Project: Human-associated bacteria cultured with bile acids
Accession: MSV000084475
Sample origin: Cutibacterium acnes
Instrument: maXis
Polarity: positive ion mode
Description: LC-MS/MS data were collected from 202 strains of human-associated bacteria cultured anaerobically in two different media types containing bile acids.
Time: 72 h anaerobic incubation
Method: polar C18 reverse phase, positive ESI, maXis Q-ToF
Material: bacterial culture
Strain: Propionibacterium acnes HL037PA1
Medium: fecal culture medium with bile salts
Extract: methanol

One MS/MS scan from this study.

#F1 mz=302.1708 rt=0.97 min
84.0807 / 10 = C5H10N+
86.0596 / 46 = C4H8NO+
86.0960 / 18 = C5H12N+
98.0610 / 5 = C5H8NO+
110.0709 / 6 = C5H8N3+ loss of C8H16O5
112.0422 / 3
129.1051 / 4
143.1174 / 9 = C7H15N2O+ loss of C6H9NO4
170.0812 / 10 = C8H12NO3+ loss of C5H12N2O2
171.0816 / 3
175.1234 / 4
187.1066 / 4
189.0875 / 100 = C7H13N2O4+ loss of C6H11NO
190.0855 / 6 = C11H12NO2+ loss of C2H12N2O3

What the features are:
F1 (302.1708): Likely formula C13H23N3O5 ([M+H]+, ion C13H24N3O5+). Class: Carboxylic acids and derivatives.
